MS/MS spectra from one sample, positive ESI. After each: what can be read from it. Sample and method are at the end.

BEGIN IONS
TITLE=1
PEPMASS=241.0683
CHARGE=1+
181.0474 100 C7H10NaO4+ (C2H4O2 lost)
241.0686 85 precursor
159.0653 31 C7H11O4+ (C2H3NaO2 lost)
182.0507 6
83.0107 5 C2H4NaO2+
91.0544 4
57.0340 4
END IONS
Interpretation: Best structure, with high confidence: triacetin, CC(=O)OCC(COC(C)=O)OC(C)=O (C9H14O6, [M+Na]+). Likely class: Glycerolipids. RT = 2.9 min.
Possible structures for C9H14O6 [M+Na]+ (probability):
- 90% triacetin, CC(=O)OCC(COC(C)=O)OC(C)=O
- 10% other

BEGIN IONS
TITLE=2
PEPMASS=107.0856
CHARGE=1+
107.0857 100 precursor
91.0544 94 C7H7+ (CH4 lost)
79.0546 51 C6H7+ (C2H4 lost)
105.0700 40
65.0390 8 C5H5+ (C3H6 lost)
97.0078 7
95.0493 5
67.0547 5 C5H7+ (C3H4 lost)
80.0575 3
92.0575 2
92.0624 2
END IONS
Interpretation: The ion is C8H11+. RT = 2.9 min

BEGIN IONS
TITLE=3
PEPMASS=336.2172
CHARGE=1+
336.2173 100 precursor
218.1540 16 C14H20NO+
236.1649 15 C14H22NO2+
101.0598 7 C5H9O2+
55.0547 6 C4H7+
164.0700 5 C9H10NO2+
283.8296 3
229.2529 3
87.8790 3
72.0813 2 C4H10N+
END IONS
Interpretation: The ion is C19H30NO4+. RT = 3.2 min

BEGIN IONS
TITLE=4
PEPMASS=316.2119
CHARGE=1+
130.0865 100 C6H12NO2+
112.0758 36 C6H10NO+
84.0810 28 C5H10N+
316.2124 25 precursor
101.0599 9 C5H9O2+
100.0758 4
131.0898 3
END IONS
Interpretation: C16H30NO5+; most likely C16H29NO5 as [M+H]+. No structure assigned. RT = 2.8 min

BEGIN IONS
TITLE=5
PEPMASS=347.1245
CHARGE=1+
329.1136 100 C17H17N2O5+ (H2O lost)
347.1237 66 precursor
311.1029 50 C17H15N2O4+ (2 H2O lost)
283.1078 19 C16H15N2O3+ (CH2O2 + H2O lost)
204.0631 9
330.1161 8
255.0770 7 C14H11N2O3+ (C3H8O3 lost)
269.0926 7 C15H13N2O3+ (C2H6O3 lost)
273.0864 6 C14H13N2O4+ (C3H6O2 lost)
293.0934 6 C17H13N2O3+ (3 H2O lost)
287.1033 5 C15H15N2O4+ (C2H4O2 lost)
312.1064 5
301.1185 4 C16H17N2O4+ (CH2O2 lost)
148.0727 2
END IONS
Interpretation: C17H19N2O6+; most likely C17H18N2O6 as [M+H]+. No structure assigned. RT = 3.1 min.
Possible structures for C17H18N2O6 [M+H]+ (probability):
- 21% O=Cc1cc(CCC(=O)O)c(Cc2[nH]c(C=O)cc2CCC(=O)O)[nH]1
- 79% other

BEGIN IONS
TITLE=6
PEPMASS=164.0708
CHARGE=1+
136.0759 100 C8H10NO+ (CO lost)
107.0857 38
164.0707 31 precursor
93.0701 21 C7H9+ (C2HNO2 lost)
121.1013 20
135.1172 10
141.9784 9
81.0702 7 C6H9+ (C3HNO2 lost)
69.0703 6
91.0544 6 C7H7+ (C2H3NO2 lost)
113.9640 6
95.0859 5
79.0547 5 C6H7+ (C3H3NO2 lost)
131.9744 4
END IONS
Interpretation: The ion is C9H10NO2+. RT = 2.8 min.
Possible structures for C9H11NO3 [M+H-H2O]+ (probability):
- 15% Tyrosine, NC(Cc1ccc(O)cc1)C(=O)O
- 5% 2-(2-imino-6-oxocyclohexylidene)propanoic acid, CC(C(=O)O)=C1C(=N)CCCC1=O
- 4% CC(=O)c1c(CO)cnc(C)c1O
- 3% 3-Hydroxyphenylalanine, NC(Cc1cccc(O)c1)C(=O)O
- 73% other

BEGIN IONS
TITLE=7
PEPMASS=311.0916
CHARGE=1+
247.0758 100 C17H11O2+ (CH2O2 + H2O lost)
265.0865 88 C17H13O3+ (CH2O2 lost)
293.0812 28 C18H13O4+ (H2O lost)
267.1573 16
107.0493 15 C7H7O+
293.1740 10
248.0787 10
237.0910 10 C16H13O2+ (C2H2O3 lost)
311.0916 9 precursor
266.0892 6
292.1521 6
275.0702 6 C18H11O3+ (2 H2O lost)
283.0961 6 C17H15O4+ (CO lost)
145.0652 6 C10H9O+
END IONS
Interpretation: The ion is C18H15O5+. RT = 3.1 min

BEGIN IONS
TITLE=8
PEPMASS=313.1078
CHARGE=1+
107.0493 100 C7H7O+
123.0441 69 C7H7O2+
267.1018 34 C17H15O3+ (CH2O2 lost)
145.0648 27 C10H9O+
277.0861 19 C18H13O3+ (2 H2O lost)
157.0653 13 C11H9O+
295.0969 13 C18H15O4+ (H2O lost)
203.0702 9 C12H11O3+
249.0942 8
161.0601 8 C10H9O2+
159.0806 8 C11H11O+
181.0841 8
83.0370 6
END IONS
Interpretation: The ion is C18H17O5+. RT = 2.7 min

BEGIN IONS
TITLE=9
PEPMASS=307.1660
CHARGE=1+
164.0708 100 C9H10NO2+
138.0916 38 C8H12NO+
182.0814 25 C9H12NO3+
152.0705 19 C8H10NO2+
136.0762 17 C8H10NO+
170.0808 6 C8H12NO3+
288.1970 5
126.0919 5 C7H12NO+
165.0739 4
135.0809 4 C9H11O+
124.0760 4
59.0670 3
123.0431 3
81.0704 3
END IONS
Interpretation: The ion is C16H23N2O4+. RT = 3.0 min

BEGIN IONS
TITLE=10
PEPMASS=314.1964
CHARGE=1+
128.0708 100 C6H10NO2+
314.1981 18 precursor
268.1916 16 C15H26NO3+ (CH2O2 lost)
100.0757 9 C5H10NO+
107.0494 6 C7H7O+
123.0437 4 C7H7O2+
70.0656 3
169.2194 3
END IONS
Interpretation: The ion is C16H28NO5+. Likely class: Carboxylic acids and derivatives. RT = 2.7 min

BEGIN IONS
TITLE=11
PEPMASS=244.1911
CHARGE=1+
130.0864 100 C6H12NO2+
112.0759 33 C6H10NO+
84.0811 26 C5H10N+
244.1912 17 precursor
100.0758 9 C5H10NO+
226.1804 7 C13H24NO2+ (H2O lost)
101.0601 7 C5H9O2+
127.0760 4
121.1011 4
208.1328 3
133.1053 3
70.0655 3
55.0548 3
87.9008 3
END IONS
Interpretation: C13H26NO3+; most likely C13H25NO3 as [M+H]+. No structure assigned. RT = 2.9 min

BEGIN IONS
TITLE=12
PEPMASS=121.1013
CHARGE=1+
93.0700 100 C7H9+ (C2H4 lost)
121.1013 88 precursor
79.0545 58 C6H7+ (C3H6 lost)
97.0077 31
91.0544 29 C7H7+ (C2H6 lost)
67.0546 24 C5H7+ (C4H6 lost)
103.0543 17
95.0491 15
55.0184 11
105.0702 11 C8H9+ (CH4 lost)
99.0032 10
78.9972 7
116.9664 7
53.0391 5 C4H5+ (C5H8 lost)
END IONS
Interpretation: The ion is C9H13+. RT = 2.7 min

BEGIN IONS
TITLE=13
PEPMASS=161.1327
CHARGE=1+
161.1327 100 precursor
119.0857 56 C9H11+ (C3H6 lost)
105.0701 30 C8H9+ (C4H8 lost)
133.1014 23 C10H13+ (C2H4 lost)
81.0701 7 C6H9+ (C6H8 lost)
91.0543 5 C7H7+ (C5H10 lost)
69.0704 5 C5H9+ (C7H8 lost)
55.0548 3 C4H7+
93.0700 3 C7H9+ (C5H8 lost)
120.0889 3
159.1168 2
117.0700 2
106.0731 2
107.0855 2
END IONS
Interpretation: The ion is C12H17+. RT = 2.7 min

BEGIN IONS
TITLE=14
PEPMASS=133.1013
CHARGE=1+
105.0700 100 C8H9+ (C2H4 lost)
133.1013 95 precursor
91.0543 36 C7H7+ (C3H6 lost)
106.0733 5
131.0858 4
55.0549 3
79.0544 3
67.0547 3
END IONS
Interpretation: The ion is C10H13+. RT = 2.9 min

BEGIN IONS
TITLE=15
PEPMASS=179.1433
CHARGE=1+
179.1432 100 precursor
119.0857 87 C9H11+ (C3H8O lost)
121.1013 62 C9H13+ (C3H6O lost)
95.0856 59 C7H11+ (C5H8O lost)
161.1327 55 C12H17+ (H2O lost)
133.1013 31 C10H13+ (C2H6O lost)
135.1169 29 C10H15+ (C2H4O lost)
105.0700 26 C8H9+ (C4H10O lost)
109.1012 22 C8H13+ (C4H6O lost)
69.0704 21 C5H9+
107.0856 20 C8H11+ (C4H8O lost)
81.0701 18 C6H9+ (C6H10O lost)
123.0804 18 C8H11O+ (C4H8 lost)
137.0965 16 C9H13O+ (C3H6 lost)
END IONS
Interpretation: The ion is C12H19O+. RT = 2.7 min

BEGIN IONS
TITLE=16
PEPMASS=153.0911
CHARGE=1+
153.0912 100 precursor
135.0805 58 C9H11O+ (H2O lost)
93.0700 47 C7H9+ (C2H4O2 lost)
107.0856 43 C8H11+ (CH2O2 lost)
109.0649 25 C7H9O+ (C2H4O lost)
111.0805 19 C7H11O+ (C2H2O lost)
79.0545 17 C6H7+ (C3H6O2 lost)
81.0701 14 C6H9+ (C3H4O2 lost)
127.0754 10 C7H11O2+ (C2H2 lost)
125.0961 9 C8H13O+ (CO lost)
117.0700 8 C9H9+ (2 H2O lost)
91.0543 5 C7H7+ (C2H6O2 lost)
55.0184 5 C3H3O+ (C6H10O lost)
136.0843 4
END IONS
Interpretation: The ion is C9H13O2+. RT = 3.1 min

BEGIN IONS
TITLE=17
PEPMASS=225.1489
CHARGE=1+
179.1435 100 C12H19O+ (CH2O2 lost)
151.1485 33 C11H19+ (C2H2O3 lost)
95.0858 32 C7H11+
137.1326 28 C10H17+ (C3H4O3 lost)
161.1327 19 C12H17+ (CH2O2 + H2O lost)
83.0858 19 C6H11+
135.1170 19 C10H15+ (C3H6O3 lost)
121.1014 18 C9H13+
164.1074 15
109.1014 15 C8H13+
55.0548 13 C4H7+
225.1474 13 precursor
123.0806 11 C8H11O+
69.0703 10 C5H9+
END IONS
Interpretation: C13H21O3+; most likely C13H20O3 as [M+H]+. No structure assigned. RT = 2.7 min

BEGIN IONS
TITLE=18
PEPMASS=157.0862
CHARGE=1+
83.0858 100 C6H11+ (C2H2O3 lost)
55.0548 67 C4H7+
69.0704 39 C5H9+ (C3H4O3 lost)
125.0026 29
115.9642 23
56.9653 17
106.9920 13
98.0965 12
133.9745 11
126.0913 10
97.0078 9
111.0810 8 C7H11O+ (CH2O2 lost)
55.0185 7 C3H3O+
129.0702 6
END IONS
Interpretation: The ion is C8H13O3+. RT = 2.7 min.
Possible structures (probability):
- 19% Suberic acid, O=C(O)CCCCCCC(=O)O as [M+H-H2O]+
- 8% 3,3,5-trimethyloxane-2,6-dione, CC1CC(C)(C)C(=O)OC1=O as [M+H]+
- 7% 3-ethyl-3-methyloxane-2,6-dione, CCC1(C)CCC(=O)OC1=O as [M+H]+
- 6% 3,3-dimethyloxepane-2,7-dione, CC1(C)CCCC(=O)OC1=O as [M+H]+
- 60% other

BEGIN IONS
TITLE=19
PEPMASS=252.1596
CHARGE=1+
252.1599 100 precursor
206.1542 57 C13H20NO+ (CH2O2 lost)
234.1494 46 C14H20NO2+ (H2O lost)
235.1518 4
229.0734 3
207.1585 3
211.0753 2
195.1028 2 C11H15O3+ (C3H7N lost)
135.1176 2
199.2543 2
166.1223 2
74.8741 2
END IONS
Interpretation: C14H22NO3+; most likely C14H21NO3 as [M+H]+. No structure assigned. RT = 3.0 min.
Possible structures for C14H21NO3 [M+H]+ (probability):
- 10% CC(C)CC(NCCc1ccc(O)cc1)C(=O)O
- 6% 8-(5-hydroxy-6-methyl-2-pyridinyl)octanoic acid, Cc1nc(CCCCCCCC(=O)O)ccc1O
- 5% 2-[(2-hydroxy-2-phenylethyl)amino]-4-methylpentanoic acid, CC(C)CC(NCC(O)c1ccccc1)C(=O)O
- 79% other

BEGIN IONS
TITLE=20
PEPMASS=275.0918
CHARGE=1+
229.0864 100 C14H13O3+ (CH2O2 lost)
86.0602 47
135.0442 34 C8H7O2+
119.0493 22 C8H7O+
107.0492 18 C7H7O+
257.0808 11 C15H13O4+ (H2O lost)
230.0895 10
215.0705 9 C13H11O3+ (C2H4O2 lost)
211.0760 9 C14H11O2+ (CH2O2 + H2O lost)
91.0543 7 C7H7+
183.0804 6 C13H11O+ (C2H4O4 lost)
111.0445 4
145.0654 3
165.0699 3
END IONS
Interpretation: C15H15O5+; most likely C15H14O5 as [M+H]+. No structure assigned. Likely class: Stilbenes. RT = 3.0 min

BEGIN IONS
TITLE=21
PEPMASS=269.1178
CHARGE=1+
123.0442 100 C7H7O2+
107.0493 72 C7H7O+
145.0647 32 C10H9O+
137.0599 30 C8H9O2+
159.0807 28 C11H11O+
250.1433 25
227.0707 22 C14H11O3+ (C3H6 lost)
269.1170 22 precursor
133.0655 18 C9H9O+
121.0650 13 C8H9O+
252.1591 13
149.0602 11 C9H9O2+
175.0758 9 C11H11O2+ (C6H6O lost)
84.0812 9
END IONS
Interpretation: The ion is C17H17O3+. RT = 3.1 min

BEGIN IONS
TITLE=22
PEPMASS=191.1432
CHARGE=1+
191.1432 100 precursor
107.0857 59 C8H11+ (C5H8O lost)
173.1327 47 C13H17+ (H2O lost)
163.1484 39 C12H19+ (CO lost)
121.1013 32 C9H13+ (C4H6O lost)
93.0700 23 C7H9+ (C6H10O lost)
131.0858 20 C10H11+ (C3H8O lost)
135.1168 17 C10H15+ (C3H4O lost)
95.0857 16 C7H11+ (C6H8O lost)
119.0856 16 C9H11+ (C4H8O lost)
145.1016 16 C11H13+ (C2H6O lost)
81.0701 15 C6H9+
133.1012 12 C10H13+ (C3H6O lost)
147.1167 11 C11H15+ (C2H4O lost)
END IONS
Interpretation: The ion is C13H19O+. RT = 2.9 min

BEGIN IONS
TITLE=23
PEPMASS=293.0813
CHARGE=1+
293.0811 100 precursor
247.0756 83 C17H11O2+ (CH2O2 lost)
275.0707 31 C18H11O3+ (H2O lost)
265.0864 29 C17H13O3+ (CO lost)
219.0814 10 C16H11O+ (C2H2O3 lost)
248.0782 7
237.0917 7 C16H13O2+ (C2O2 lost)
67.0547 6
276.0765 5
59.9073 4
END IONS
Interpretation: The ion is C18H13O4+. RT = 3.1 min

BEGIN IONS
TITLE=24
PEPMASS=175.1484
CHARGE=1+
175.1484 100 precursor
119.0858 48 C9H11+ (C4H8 lost)
133.1013 46 C10H13+ (C3H6 lost)
105.0700 34 C8H9+ (C5H10 lost)
95.0856 18 C7H11+ (C6H8 lost)
81.0702 17 C6H9+ (C7H10 lost)
147.1169 16 C11H15+ (C2H4 lost)
91.0545 9 C7H7+ (C6H12 lost)
93.0699 7 C7H9+ (C6H10 lost)
107.0856 7 C8H11+ (C5H8 lost)
69.0703 7 C5H9+
70.0656 6
60.0561 4
55.0548 4 C4H7+
END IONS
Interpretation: Formula only (level 4): ion C13H19+; adduct uncertain. RT = 2.7 min

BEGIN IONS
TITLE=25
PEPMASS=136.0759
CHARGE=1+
136.0759 100 precursor
93.0700 33 C7H9+ (HNCO lost)
107.0856 32
91.0546 24 C7H7+ (CH3NO lost)
67.0547 18 C5H7+ (C3H3NO lost)
109.1017 16
81.0701 14 C6H9+ (C2HNO lost)
95.0858 13
119.0859 9
108.0810 9 C7H10N+ (CO lost)
79.0545 8 C6H7+ (C2H3NO lost)
56.9654 7
109.0650 6 C7H9O+ (HCN lost)
95.0492 6 C6H7O+ (C2H3N lost)
END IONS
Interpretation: The ion is C8H10NO+. RT = 2.8 min

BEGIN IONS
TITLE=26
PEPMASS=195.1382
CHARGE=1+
137.0962 100 C9H13O+ (C3H6O lost)
177.0548 97
145.0287 65
135.1170 61 C10H15+ (C2H4O2 lost)
135.0441 40
121.1013 35 C9H13+ (C3H6O2 lost)
177.1276 35 C12H17O+ (H2O lost)
123.0805 34 C8H11O+ (C4H8O lost)
107.0857 28 C8H11+ (C4H8O2 lost)
149.0964 20 C10H13O+ (C2H6O lost)
93.0701 18 C7H9+
159.1171 14 C12H15+ (2 H2O lost)
95.0857 13 C7H11+
149.1330 11 C11H17+ (CH2O2 lost)
END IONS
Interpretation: The ion is C12H19O2+. RT = 2.8 min

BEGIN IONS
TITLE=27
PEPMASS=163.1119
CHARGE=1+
163.1119 100 precursor
135.1170 32 C10H15+ (CO lost)
119.0857 30 C9H11+ (C2H4O lost)
139.9824 25
93.0700 23 C7H9+ (C4H6O lost)
107.0857 21 C8H11+ (C3H4O lost)
79.0546 18 C6H7+ (C5H8O lost)
145.1010 16 C11H13+ (H2O lost)
121.1013 8 C9H13+ (C2H2O lost)
116.9663 7
113.9637 6
105.0700 6 C8H9+ (C3H6O lost)
117.0698 6 C9H9+ (C2H6O lost)
67.0547 5 C5H7+ (C6H8O lost)
END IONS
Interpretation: The ion is C11H15O+. RT = 2.6 min

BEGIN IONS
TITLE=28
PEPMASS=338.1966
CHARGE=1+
338.1970 100 precursor
220.1333 34 C13H18NO2+
238.1434 24 C13H20NO3+
101.0598 17 C5H9O2+
55.0548 7 C4H7+
198.2083 4
302.1751 4 C18H24NO3+ (2 H2O lost)
147.9214 3
317.1767 3
95.1203 3
60.9072 3
END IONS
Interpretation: The ion is C18H28NO5+. RT = 3.0 min.
Possible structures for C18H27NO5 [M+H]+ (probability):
- 11% Neosarranicine, CC=C(C)C(=O)OC1CCN2CCC(COC(=O)C(=CC)CO)C12
- 6% 3,6-tigloyloxy-7-hydroxytropane, CC=C(C)C(=O)OC1CC2C(O)C(OC(=O)C(C)=CC)C(C1)N2C
- 83% other

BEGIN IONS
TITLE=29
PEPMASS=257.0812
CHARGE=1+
211.0759 100 C14H11O2+ (CH2O2 lost)
140.0683 66
257.0807 64 precursor
147.0445 47 C9H7O2+
86.0603 27
229.0862 23 C14H13O3+ (CO lost)
119.0490 19 C8H7O+
239.0708 18 C15H11O3+ (H2O lost)
187.0750 18 C12H11O2+ (C3H2O2 lost)
215.0707 15 C13H11O3+ (C2H2O lost)
212.0791 10
163.0394 9 C9H7O3+ (C6H6O lost)
183.0818 8
141.0712 7
END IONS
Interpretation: The ion is C15H13O4+. RT = 3.0 min

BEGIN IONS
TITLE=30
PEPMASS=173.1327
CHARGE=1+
173.1327 100 precursor
131.0858 37 C10H11+ (C3H6 lost)
150.0143 28
145.1013 17 C11H13+ (C2H4 lost)
122.0195 15
158.1096 12 C12H14+•
98.9758 6
148.9773 6
117.0700 6 C9H9+ (C4H8 lost)
119.0853 5 C9H11+ (C4H6 lost)
134.9965 5
131.0019 4
149.0128 3
132.0891 3
END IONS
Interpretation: The ion is C13H17+. RT = 2.9 min.
Possible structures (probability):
- 8% 4,6,7-trimethyl-1,2,3,4-tetrahydronaphthalen-1-ol, Cc1cc2c(cc1C)C(O)CCC2C as [M+H-H2O]+
- 6% 1,1,6-Trimethyl-1,2-dihydronaphthalene, Cc1ccc2c(c1)C=CCC2(C)C as [M+H]+
- 5% 2,2,4,7-tetramethyl-1,3-dihydroinden-1-ol, Cc1ccc(C)c2c1CC(C)(C)C2O as [M+H-H2O]+
- 81% other

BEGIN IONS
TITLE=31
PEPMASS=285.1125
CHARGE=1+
267.1017 100 C17H15O3+ (H2O lost)
225.0912 78 C15H13O2+ (C2H4O2 lost)
107.0492 39 C7H7O+
249.0912 36 C17H13O2+ (2 H2O lost)
221.0966 26 C16H13O+ (CH2O2 + H2O lost)
207.0807 17 C15H11O+ (C2H6O3 lost)
145.0648 16 C10H9O+
239.1071 11 C16H15O2+ (CH2O2 lost)
173.0602 8 C11H9O2+
268.1043 7
131.0486 6 C9H7O+
179.0872 6
231.0803 5 C17H11O+ (3 H2O lost)
211.0955 5
END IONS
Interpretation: The ion is C17H17O4+. RT = 3.0 min

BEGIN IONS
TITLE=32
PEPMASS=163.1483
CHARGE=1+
107.0857 100 C8H11+ (C4H8 lost)
163.1483 83 precursor
121.1013 45 C9H13+ (C3H6 lost)
93.0700 41 C7H9+ (C5H10 lost)
135.1169 22 C10H15+ (C2H4 lost)
95.0856 16 C7H11+ (C5H8 lost)
81.0702 16 C6H9+ (C6H10 lost)
69.0703 14 C5H9+ (C7H10 lost)
79.0545 9 C6H7+ (C6H12 lost)
83.0858 7 C6H11+ (C6H8 lost)
55.0548 5 C4H7+
91.0544 5 C7H7+ (C5H12 lost)
108.0889 4
105.0700 4
END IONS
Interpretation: The ion is C12H19+. RT = 2.9 min

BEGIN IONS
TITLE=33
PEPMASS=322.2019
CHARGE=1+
322.2019 100 precursor
204.1387 35 C13H18NO+
222.1493 29 C13H20NO2+
101.0598 15 C5H9O2+
55.0548 11 C4H7+
83.0494 6 C5H7O+
176.1435 4 C12H18N+
205.1419 2
222.1281 2 C16H16N+
59.0496 1 C3H7O+
223.1525 1
138.0914 1
130.0694 1
235.1314 1
END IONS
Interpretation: The ion is C18H28NO4+. RT = 2.8 min

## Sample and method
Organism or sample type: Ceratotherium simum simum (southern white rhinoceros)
Mass spectrometer: Q Exactive
Study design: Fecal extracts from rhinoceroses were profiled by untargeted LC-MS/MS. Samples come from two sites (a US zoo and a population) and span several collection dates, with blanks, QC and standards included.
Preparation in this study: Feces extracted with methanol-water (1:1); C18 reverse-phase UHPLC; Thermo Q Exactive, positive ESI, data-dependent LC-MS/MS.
Latitude and longitude as deposited: 32.88 N, 117.23 W
Health: healthy
Setting: zoo
Sex: female
Extract: methanol-water (1:1)
Material: feces
Method: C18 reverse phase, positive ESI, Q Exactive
Study: SD Zoo - Rhino fecal samples 2019
